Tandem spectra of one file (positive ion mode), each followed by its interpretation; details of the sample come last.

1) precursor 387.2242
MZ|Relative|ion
229.1547|100|C11H21N2O3+ (C6H10N2O3 lost)
70.0654|87|C4H8N+
131.0816|12|C5H11N2O2+
86.0965|8|C5H12N+
230.1592|7|
Result: Likely formula C17H30N4O6 ([M+H]+, ion C17H31N4O6+). Confidence 0.98. RT = 1.3 min.
Possible structures for C17H30N4O6 [M+H]+ (probability): CC(C)CC(NC(=O)C1CCCN1C(=O)C(C)NC(=O)C(N)CO)C(=O)O (in silico): 0.05 | CCC(C)C(NC(=O)C1CCCN1C(=O)C(C)NC(=O)C(N)CO)C(=O)O (in silico): 0.05 | not listed: 0.90

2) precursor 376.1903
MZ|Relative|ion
263.1056|100|C10H19N2O4S+ (C6H11NO lost)
86.0964|92|C5H12N+
70.0653|61|C4H8N+
199.1075|40|C9H15N2O3+ (C7H15NO2S lost)
376.1892|32|precursor
166.0530|29|C5H12NO3S+
72.0811|22|C4H10N+
211.1442|21|C11H19N2O2+ (C5H11NO3S lost)
183.1494|18|C10H19N2O+ (C6H11NO4S lost)
203.1384|18|C9H19N2O3+ (C7H11NO2S lost)
173.0921|10|C7H13N2O3+
84.0448|8|C4H6NO+
74.0603|7|C3H8NO+
84.0809|7|C5H10N+
143.1184|7|C7H15N2O+
137.8760|5|
56.0500|5|C3H6N+
155.0811|5|C7H11N2O2+
129.1023|4|C6H13N2O+
218.8117|4|
86.9197|4|
Result: Likely formula C16H29N3O5S ([M+H]+, ion C16H30N3O5S+). Confidence 0.99. RT = 0.9 min

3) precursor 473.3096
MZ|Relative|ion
129.1021|100|C6H13N2O+
342.2130|51|C15H28N5O4+ (C6H13NO2 lost)
226.1186|50|C10H16N3O3+
209.0914|42|C10H13N2O3+
243.1451|37|C10H19N4O3+
86.0963|34|C5H12N+
84.0808|26|C5H10N+
473.3082|26|precursor
70.0653|14|C4H8N+
87.0554|14|C3H7N2O+
133.0606|13|C4H9N2O3+
72.0810|10|C4H10N+
307.0192|7|
176.9181|7|
197.1288|7|C10H17N2O2+
240.7980|6|
248.1083|6|
156.8218|6|
75.0602|5|
53.0389|4|C4H5+
Result: Likely formula C21H40N6O6 ([M+H]+, ion C21H41N6O6+). Confidence 0.99. RT = 0.8 min

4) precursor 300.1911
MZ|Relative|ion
70.0654|100|C4H8N+
229.1546|89|C11H21N2O3+ (C3H5NO lost)
141.1022|47|C7H13N2O+ (C7H13NO3 lost)
169.0971|35|C8H13N2O2+ (C6H13NO2 lost)
300.1910|15|precursor
86.0964|8|C5H12N+
230.1577|6|
Result: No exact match. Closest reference: diprotin A, CCC(C)C(N)C(=O)N1CCCC1C(=O)NC(C(=O)O)C(C)CC ([M+H]+ 342.2387), shifted by -42.0470 (-C3H6). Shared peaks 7, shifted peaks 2. Formula C14H25N3O4, [M+H]+. RT = 1.2 min

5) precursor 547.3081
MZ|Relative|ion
101.0709|100|C4H9N2O+
173.1283|86|C8H17N2O2+
329.1819|58|
120.0655|44|C4H10NO3+
201.1231|38|C9H17N2O3+
72.0810|32|C4H10N+
84.0443|30|C4H6NO+
183.1131|26|C9H15N2O2+
200.1393|25|C9H18N3O2+
228.1342|25|C10H18N3O3+
182.1290|18|C9H16N3O+
210.1240|14|C10H16N3O2+
74.0602|12|C3H8NO+
86.0967|12|C5H12N+
347.1922|11|C14H27N4O6+
129.1022|7|C6H13N2O+
70.0656|6|C4H8N+
169.0969|6|C8H13N2O2+
312.1528|5|
419.2260|5|
428.2509|5|C19H34N5O6+ (C4H9NO3 lost)
84.0808|4|C5H10N+
56.0500|4|C3H6N+
211.1083|4|C10H15N2O3+
Result: Likely formula C23H42N6O9 ([M+H]+, ion C23H43N6O9+). Likely class: Carboxylic acids and derivatives. Confidence 0.95. RT = 1.1 min.
Possible structures for C23H42N6O9 [M+H]+ (probability): CC(C)C(NC(=O)C(CCC(N)=O)NC(=O)C(NC(=O)C(N)C(C)O)C(C)C)C(=O)NC(C(=O)O)C(C)O (in silico): 0.18 | not listed: 0.82

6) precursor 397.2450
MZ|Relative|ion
213.1233|100|C10H17N2O3+ (C9H16N2O2 lost)
70.0654|54|C4H8N+
86.0965|14|C5H12N+
116.0704|14|C5H10NO2+
157.1336|5|C8H17N2O+
Result: Likely formula C19H32N4O5 ([M+H]+, ion C19H33N4O5+). Confidence 0.99. RT = 0.9 min.
Possible structures for C19H32N4O5 [M+H]+ (probability): CC(C)CC(NC(=O)C(C)N)C(=O)N1CCCC1C(=O)N1CCCC1C(=O)O (in silico): 0.09 | CCC(C)C(NC(=O)C(C)N)C(=O)N1CCCC1C(=O)N1CCCC1C(=O)O (in silico): 0.07 | CC(C)CC(N)C(=O)NC(C)C(=O)N1CCCC1C(=O)N1CCCC1C(=O)O (in silico): 0.03 | not listed: 0.81

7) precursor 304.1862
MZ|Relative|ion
145.0972|100|C6H13N2O2+ (C7H13NO3 lost)
187.1441|91|C9H19N2O2+ (C4H7NO3 lost)
173.0920|89|C7H13N2O3+ (C6H13NO2 lost)
100.0756|77|C5H10NO+
74.0602|63|C3H8NO+
86.0964|63|C5H12N+
132.1019|34|C6H14NO2+ (C7H12N2O3 lost)
127.0864|24|C6H11N2O+ (C7H15NO4 lost)
233.1491|23|C10H21N2O4+ (C3H5NO lost)
215.1394|19|C10H19N2O3+ (C3H7NO2 lost)
83.0605|19|C4H7N2+
286.1750|17|C13H24N3O4+ (H2O lost)
253.8812|15|
110.0605|13|C6H8NO+ (C7H18N2O4 lost)
243.1355|12|
84.0447|11|C4H6NO+
101.0713|11|C4H9N2O+
197.1292|10|C10H17N2O2+ (C3H9NO3 lost)
110.0716|10|C5H8N3+ (C8H18O5 lost)
72.0812|9|C4H10N+
84.0811|6|C5H10N+
277.0289|6|
70.0657|6|C4H8N+
155.0823|6|C7H11N2O2+ (C6H15NO3 lost)
56.0501|5|C3H6N+
197.8912|5|
129.1029|5|C6H13N2O+ (C7H13NO4 lost)
130.0656|4|C9H8N+ (C4H18N2O5 lost)
Result: Likely formula C13H25N3O5 ([M+H]+, ion C13H26N3O5+). Confidence 0.98. RT = 0.8 min.
Possible structures for C13H25N3O5 [M+H]+ (probability): Ala-Thr-Leu, CC(C)CC(NC(=O)C(NC(=O)C(C)N)C(C)O)C(=O)O: 0.11 | Thr-Ala-Leu, CC(C)CC(NC(=O)C(C)NC(=O)C(N)C(C)O)C(=O)O: 0.06 | Ala-Thr-Ile, CCC(C)C(NC(=O)C(NC(=O)C(C)N)C(C)O)C(=O)O: 0.04 | not listed: 0.79

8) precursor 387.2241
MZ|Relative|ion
70.0654|100|C4H8N+
86.0965|49|C5H12N+
229.1544|49|C11H21N2O3+ (C6H10N2O3 lost)
169.0973|32|C8H13N2O2+
141.1023|31|C7H13N2O+
116.0704|21|C5H10NO2+
183.1497|18|C10H19N2O+
72.0810|10|C4H10N+
387.2230|10|precursor
270.1913|9|
118.0859|9|C5H12NO2+
316.1865|9|C14H26N3O5+ (C3H5NO lost)
211.1437|9|C11H19N2O2+ (C6H12N2O4 lost)
282.1810|9|C14H24N3O3+ (C3H7NO3 lost)
129.1023|8|C6H13N2O+
117.0740|5|
Result: Likely formula C17H30N4O6 ([M+H]+, ion C17H31N4O6+). Confidence 0.99. RT = 0.7 min

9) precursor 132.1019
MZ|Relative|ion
86.0965|100|C5H12N+ (CH2O2 lost)
72.9374|26|
113.9637|20|
90.9477|11|
122.0192|9|
88.0231|9|
99.0032|5|
Result: Likely formula C6H13NO2 ([M+H]+, ion C6H14NO2+). Likely class: Carboxylic acids and derivatives. Confidence 0.98. RT = 0.8 min.
Possible structures for C6H13NO2 [M+H]+ (probability): Leucine, CC(C)CC(N)C(=O)O: 0.14 | Isoleucine, CCC(C)C(N)C(=O)O: 0.12 | Norleucine, CCCCC(N)C(=O)O: 0.05 | not listed: 0.69

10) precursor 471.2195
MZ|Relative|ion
197.1283|100|C10H17N2O2+
87.0553|65|C3H7N2O+
133.0607|50|C4H9N2O3+
230.0773|48|C8H12N3O5+
86.0965|38|C5H12N+
247.1034|38|C8H15N4O5+
70.0290|30|C3H4NO+
213.0506|25|C8H9N2O5+
339.1661|24|C15H23N4O5+ (C4H8N2O3 lost)
225.1240|22|C11H17N2O3+
129.0661|21|C5H9N2O2+
185.0556|19|C7H9N2O4+
212.0671|15|C8H10N3O4+
84.0446|12|C4H6NO+
188.0671|11|C6H10N3O4+
167.0453|10|C7H7N2O3+
229.0932|9|C8H13N4O4+
198.1313|5|
195.0402|5|C8H7N2O4+
171.0401|5|C6H7N2O4+
Result: Likely formula C19H30N6O8 ([M+H]+, ion C19H31N6O8+). Likely class: Polypeptides. Confidence 0.98. RT = 0.9 min.
Possible structures for C19H30N6O8 [M+H]+ (probability): CC(C)CC(NC(=O)C1CCC(=O)N1)C(=O)NC(CC(N)=O)C(=O)NC(CC(N)=O)C(=O)O (in silico): 0.07 | CCC(C)C(NC(=O)C1CCC(=O)N1)C(=O)NC(CC(N)=O)C(=O)NC(CC(N)=O)C(=O)O (in silico): 0.04 | not listed: 0.89

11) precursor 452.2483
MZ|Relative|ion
452.2482|100|precursor
324.1884|22|
278.1823|21|C10H24N5O4+ (C9H11NaO2 lost)
407.2298|18|
86.0964|16|C5H12N+
225.1214|16|C9H18N2NaO3+
169.0579|13|C5H10N2NaO3+
151.0477|13|C5H8N2NaO2+
84.0807|10|C5H10N+
173.1287|10|C8H17N2O2+
129.1023|6|C6H13N2O+
72.0810|6|C4H10N+
70.0654|5|C4H8N+
152.0319|5|C5H7NNaO3+
201.1228|5|C9H17N2O3+
306.1774|4|C11H24N5O5+ (C8H11NaO lost)
435.2205|4|C19H32N4NaO6+ (NH3 lost)
85.0285|4|C4H5O2+
215.1390|4|C10H19N2O3+
164.0679|4|C7H11NNaO2+
197.1287|4|C10H17N2O2+
136.0751|3|C8H10NO+
74.0602|3|C3H8NO+
102.0551|3|C4H8NO2+
392.8908|3|
157.1325|3|
110.0710|3|C5H8N3+
393.6570|3|
Result: Likely formula C19H35N5O6 ([M+Na]+, ion C19H35N5NaO6+). Confidence 0.99. RT = 1.1 min

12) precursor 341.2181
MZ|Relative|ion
70.0654|100|C4H8N+ pyrrolinium (proline/pyrrolidine immonium)
341.2182|93|precursor
244.1653|80|C11H22N3O3+ (*N1CCCC1C(=O)NC(CCCCN)C(=O)O)
84.0808|37|C5H10N+
147.1127|33|C6H15N2O2+ (*NC(CCCCN)C(=O)O)
129.1022|31|C6H13N2O+
226.1555|20|C11H20N3O2+ (C5H9NO2 lost)
126.0548|14|C6H8NO2+
120.0808|14|C8H10N+
130.0861|13|C6H12NO2+ (*C(CCCCN)C(=O)O)
98.0600|11|C5H8NO+ (*C(=O)C1CCCN1)
86.0964|10|C5H12N+
72.0810|10|C4H10N+
101.1073|9|C5H13N2+
195.1119|8|C10H15N2O2+ (*C(=O)C1CCCN1C(=O)C1CCCN1)
110.0713|5|C5H8N3+
Result: prolylprolyllysine, C16H28N4O4, [M+H]+, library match (level 2). SMILES NCCCCC(NC(=O)C1CCCN1C(=O)C1CCCN1)C(=O)O. RT = 1.0 min

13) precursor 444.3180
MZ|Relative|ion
129.1022|100|C6H13N2O+
84.0809|55|C5H10N+
86.0965|38|C5H12N+
444.3179|21|precursor
70.0654|15|C4H8N+
244.1289|14|C10H18N3O4+
197.1646|14|C11H21N2O+
242.1859|12|C12H24N3O2+
199.1806|9|C11H23N2O+
147.0767|8|C5H11N2O3+
101.1075|7|C5H13N2+
355.2710|7|C18H35N4O3+ (C3H7NO2 lost)
203.1394|7|C9H19N2O3+
224.1762|5|C12H22N3O+
227.1752|5|C12H23N2O2+
Result: Likely formula C21H41N5O5 ([M+H]+, ion C21H42N5O5+). Confidence 0.91. RT = 1.0 min

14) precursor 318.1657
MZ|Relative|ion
86.0964|100|C5H12N+
229.1183|16|
205.0819|14|C7H13N2O5+ (C6H11NO lost)
201.1232|11|
183.1126|9|
159.0762|6|C6H11N2O3+ (C7H13NO3 lost)
72.0812|5|C4H10N+
69.0701|4|C5H9+
Result: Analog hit: Leu-Glu | CC(C)CC(N)C(=O)NC(CCC(=O)O)C(=O)O | [M+H]+ | delta +57.0215 | +C2H3NO. 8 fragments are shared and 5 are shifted. So [M+H]+ of C13H23N3O6. Treat the relationship as a lead only. RT = 0.9 min

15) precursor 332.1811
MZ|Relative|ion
86.0965|100|C5H12N+
149.0598|20|C9H9O2+ (C5H17N3O4 lost)
72.0811|16|C4H10N+
129.1023|12|C6H13N2O+
185.1647|10|C10H21N2O+ (C4H5NO5 lost)
70.0655|9|C4H8N+
84.0445|9|C4H6NO+
84.0810|9|C5H10N+
173.1284|9|C8H17N2O2+ (C6H9NO4 lost)
132.1020|8|C6H14NO2+
201.0870|7|C8H13N2O4+ (C6H13NO2 lost)
203.1393|6|C9H19N2O3+ (C5H7NO3 lost)
155.0811|6|C7H11N2O2+ (C7H15NO4 lost)
173.0922|6|C7H13N2O3+ (C7H13NO3 lost)
Result: Likely formula C14H25N3O6 ([M+H]+, ion C14H26N3O6+). Confidence 0.95. RT = 1.0 min.
Possible structures for C14H25N3O6 [M+H]+ (probability): Glu-Ala-Leu, CC(C)CC(NC(=O)C(C)NC(=O)C(N)CCC(=O)O)C(=O)O: 0.17 | Glu-Ala-Ile, CCC(C)C(NC(=O)C(C)NC(=O)C(N)CCC(=O)O)C(=O)O: 0.12 | not listed: 0.71

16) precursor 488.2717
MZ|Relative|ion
86.0965|100|C5H12N+
147.0763|68|C5H11N2O3+
260.1607|23|C11H22N3O4+
72.0811|22|C4H10N+
130.0499|21|C5H8NO3+
229.1176|16|C10H17N2O4+
201.1235|13|C9H17N2O3+
70.0654|11|C4H8N+
143.1181|10|C7H15N2O+
183.1133|9|C9H15N2O2+
242.1500|9|C11H20N3O3+
85.0285|9|C4H5O2+
171.1130|6|C8H15N2O2+
145.0494|5|C6H9O4+
74.0602|5|C3H8NO+
246.1436|4|
84.0445|4|C4H6NO+
Result: Likely formula C21H37N5O8 ([M+H]+, ion C21H38N5O8+). Likely class: Polypeptides. Confidence 0.96. RT = 1.3 min

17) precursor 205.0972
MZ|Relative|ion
188.0706|100|C11H10NO2+ (NH3 lost)
146.0600|75|C9H8NO+ (C2H5NO lost)
144.0808|13|C10H10N+ (CH3NO2 lost)
159.0917|8|C10H11N2+ (CH2O2 lost)
118.0651|8|C8H8N+ (C3H5NO2 lost)
189.0740|5|
132.0807|4|C9H10N+ (C2H3NO2 lost)
170.0600|4|C11H8NO+ (H2O + NH3 lost)
Result: Tryptophan, C11H12N2O2, [M+H]+, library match (level 2). SMILES NC(Cc1c[nH]c2ccccc12)C(=O)O Ambiguous: O=C(O)CNCc1c[nH]c2ccccc12 fits too. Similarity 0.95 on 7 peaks. RT = 0.7 min

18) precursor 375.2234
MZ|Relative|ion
86.0965|100|C5H12N+
203.1390|21|C9H19N2O3+ (C7H12N2O3 lost)
70.0654|11|C4H8N+
268.1651|10|C13H22N3O3+ (C3H9NO3 lost)
72.0810|9|C4H10N+
145.0972|9|C6H13N2O2+
263.1059|8|
173.0918|7|C7H13N2O3+
129.1024|5|C6H13N2O+
120.0659|5|C4H10NO3+
187.1432|5|C9H19N2O2+ (C7H12N2O4 lost)
155.0815|5|C7H11N2O2+
143.1179|5|C7H15N2O+
199.1074|4|C9H15N2O3+ (C7H16N2O3 lost)
166.0534|4|
100.0758|4|C5H10NO+
74.0603|4|C3H8NO+
Result: Likely formula C16H30N4O6 ([M+H]+, ion C16H31N4O6+). Likely class: Polypeptides. Confidence 0.99. RT = 0.7 min

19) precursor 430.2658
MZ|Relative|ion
147.0763|100|C5H11N2O3+
246.1445|69|C10H20N3O4+ (C9H16N2O2 lost)
157.1335|62|C8H17N2O+
72.0810|47|C4H10N+
185.1284|47|C9H17N2O2+
86.0964|34|C5H12N+
130.0498|34|C5H8NO3+
284.1962|8|C14H26N3O3+ (C5H10N2O3 lost)
229.1183|8|C10H17N2O4+
84.0444|6|C4H6NO+
101.0708|4|C4H9N2O+
239.1751|4|C13H23N2O2+ (C6H13N3O4 lost)
Result: Likely formula C19H35N5O6 ([M+H]+, ion C19H36N5O6+). Likely class: Polypeptides. Confidence 0.99. RT = 1.1 min.
Possible structures for C19H35N5O6 [M+H]+ (probability): CCC(C)C(NC(=O)C(C)N)C(=O)NC(C(=O)NC(CCC(N)=O)C(=O)O)C(C)C (in silico): 0.06 | CC(C)CC(NC(=O)C(C)N)C(=O)NC(C(=O)NC(CCC(N)=O)C(=O)O)C(C)C (in silico): 0.04 | not listed: 0.90

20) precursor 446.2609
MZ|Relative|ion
72.0810|100|C4H10N+
86.0965|56|C5H12N+
228.1341|52|C10H18N3O3+
117.1023|23|C5H13N2O+
201.1233|22|C9H17N2O3+
129.1022|18|C6H13N2O+
147.0769|18|C5H11N2O3+
211.1073|17|C10H15N2O3+
84.0807|10|C5H10N+
130.0497|10|C5H8NO3+
70.0653|10|C4H8N+
173.1285|9|C8H17N2O2+
263.1055|9|
183.1124|9|C9H15N2O2+
101.0707|8|C4H9N2O+
229.1181|8|C10H17N2O4+
199.1807|5|C11H23N2O+
219.1335|5|C9H19N2O4+
246.1445|5|C10H20N3O4+
194.0815|4|C10H12NO3+
120.0657|4|C4H10NO3+
Result: Likely formula C19H35N5O7 ([M+H]+, ion C19H36N5O7+). Confidence 0.95. RT = 1.1 min.
Possible structures for C19H35N5O7 [M+H]+ (probability): CC(C)CC(NC(=O)C(CO)NC(=O)C(CCC(N)=O)NC(=O)C(N)C(C)C)C(=O)O (in silico): 0.10 | CCC(C)C(NC(=O)C(CO)NC(=O)C(CCC(N)=O)NC(=O)C(N)C(C)C)C(=O)O (in silico): 0.05 | not listed: 0.85

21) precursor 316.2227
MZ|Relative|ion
86.0965|100|C5H12N+
199.1803|37|C11H23N2O+ (C4H7NO3 lost)
227.1753|12|C12H23N2O2+ (C3H7NO2 lost)
70.0654|8|C4H8N+
203.1394|7|C9H19N2O3+ (C6H11NO lost)
116.0705|6|C5H10NO2+
149.0599|6|C9H9O2+ (C6H21N3O2 lost)
72.0810|4|C4H10N+
Result: Likely formula C15H29N3O4 ([M+H]+, ion C15H30N3O4+). Confidence 0.98. RT = 1.2 min

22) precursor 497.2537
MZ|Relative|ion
156.0768|100|C6H10N3O2+
70.0654|34|C4H8N+
110.0712|31|C5H8N3+
497.2537|18|precursor
183.1491|14|C10H19N2O+
384.1696|12|C16H26N5O4S+ (C6H11NO lost)
287.1163|11|C11H19N4O3S+
211.1441|11|C11H19N2O2+
104.0528|7|C4H10NS+
86.0965|7|C5H12N+
153.1021|5|C8H13N2O+
Result: Likely formula C22H36N6O5S ([M+H]+, ion C22H37N6O5S+). Confidence 0.99. RT = 1.1 min

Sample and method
Species named by the depositors: Homo sapiens
Mass spectrometer: Q Exactive
Preparation in this study: Thermo Q Exactive, C18 reversed-phase UHPLC, positive polarity data-dependent LC-MS/MS.
Material: baby formula
Product: Abbott Total Comfort
Method: C18 RP-UHPLC, positive mode, Q Exactive
Project: FOOD Project - Baby Formula
Tags: metabolomics, gnps, food, baby formula
MassIVE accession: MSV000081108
